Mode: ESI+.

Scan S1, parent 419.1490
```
81.0701	3.2
105.0700	1.2
107.0492	1.5
109.0648	6.0 "C7H9O+"
135.0441	2.0
137.0596	1.1
153.0547	2.3
161.0233	1.6
171.1166	1.7
175.0752	1.1
177.0546	1.8
189.1275	4.8 "C13H17O+"
195.0652	1.2
217.1224	3.2
225.0547	1.4
231.0654	1.4
243.0653	5.2 "C14H11O4+"
243.1013	1.4
257.1167	1.0
267.1017	2.7
285.1122	100.0 "C17H17O4+"
303.1228	10.7 "C17H19O5+"
345.0755	3.5
363.0866	11.1 "C21H15O6+ (loss of C4H8)"
391.1543	2.7
419.1490	12.8 "C25H23O6+ (precursor)"
```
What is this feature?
The ion is C25H23O6+. Elutes at 776 s.

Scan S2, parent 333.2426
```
55.0546	1.1
83.0857	2.1
115.0542	1.0
117.0699	6.0 "C9H9+"
137.0596	34.7 "C8H9O2+"
145.0647	41.5 "C10H9O+"
162.0675	7.8
163.0749	2.2
175.0755	2.1
177.0909	100.0 "C11H13O2+"
189.0910	2.0
197.1899	1.4
315.2324	1.7
```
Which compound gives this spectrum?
[M+H-H2O]+ of 10-Gingerol (C21H34O4); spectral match. CCCCCCCCCC(O)CC(=O)CCc1ccc(O)c(OC)c1 Chain, branch and double-bond positions are not determined. Belongs to Phenols. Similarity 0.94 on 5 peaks. Elutes at 773 s.

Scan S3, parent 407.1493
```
69.0701	3.1
81.0337	1.2
107.0492	1.6
109.0650	1.2
123.0438	2.4
135.0438	1.5
137.0233	100.0 "C7H5O3+"
149.0227	1.4
153.0551	2.3
161.0598	5.9 "C10H9O2+"
163.0391	1.8
185.0594	1.1
201.0543	1.6
203.0700	3.2
213.0542	1.8
243.1009	1.2
243.1372	2.3
251.1080	1.1
253.0858	1.2
255.1007	1.1
267.1013	1.4
269.0801	1.3
269.1170	2.4
277.0870	1.9
281.0811	1.4
293.0811	1.5
295.0973	4.4 "C18H15O4+"
299.3462	1.2
305.0807	2.4
323.0912	21.6 "C19H15O5+ (loss of C5H8O)"
333.0763	1.7
334.0840	1.2
338.0777	7.0
351.0863	55.8 "C20H15O6+ (loss of C4H8)"
389.1378	2.5
407.1489	85.4 "C24H23O6+ (precursor)"
```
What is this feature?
Ion formula probably C24H23O6+. Elutes at 783 s.

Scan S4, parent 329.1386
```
57.0703	65.7 "C4H9+"
84.9734	1.2
85.0650	6.6 "C5H9O+"
103.0751	1.5
128.0620	1.2
143.0854	3.1
153.0698	1.5
155.0854	1.1
171.0803	4.7 "C12H11O+"
175.0389	22.6 "C10H7O3+"
175.2100	1.1
181.0644	4.4 "C13H9O+"
185.0591	1.5
199.0388	1.9
199.0746	4.9 "C13H11O2+"
203.0328	2.8
217.0864	6.9 "C13H13O3+"
227.0702	100.0 "C14H11O3+"
245.0807	78.7 "C14H13O4+ (loss of C5H8O)"
269.9809	1.1
329.1386	5.0 "C19H21O5+ (precursor)"
```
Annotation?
The ion is C19H21O5+. Likely class: Coumarins and derivatives. Elutes at 904 s.

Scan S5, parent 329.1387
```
57.0704	32.3 "C4H9+"
85.0648	16.9 "C5H9O+"
89.9132	1.0
93.8923	1.0
103.0750	1.2
106.8544	1.1
128.0621	1.3
143.0341	1.1
153.0704	2.1
157.0651	1.5
162.9755	1.1
171.0808	4.1 "C12H11O+"
175.0389	37.1 "C10H7O3+"
181.0641	3.2
185.0591	3.0
199.0385	3.9
199.0755	3.5
203.0327	2.6
217.0859	9.9 "C13H13O3+"
227.0703	91.8 "C14H11O3+"
244.1848	1.2
245.0808	100.0 "C14H13O4+ (loss of C5H8O)"
295.2092	1.2
329.1392	4.1 "C19H21O5+ (precursor)"
```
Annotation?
The ion is C19H21O5+. Likely class: Coumarins and derivatives. Elutes at 856 s.

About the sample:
Mass spectrometer: Q Exactive
Preparation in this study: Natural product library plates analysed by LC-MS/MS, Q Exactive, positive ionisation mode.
Method: Q Exactive, positive mode
Material: natural product library plate
Study: NIH NPAC ACONN Natural Products - Q-Exactive - Positive
Tags: Natural Products
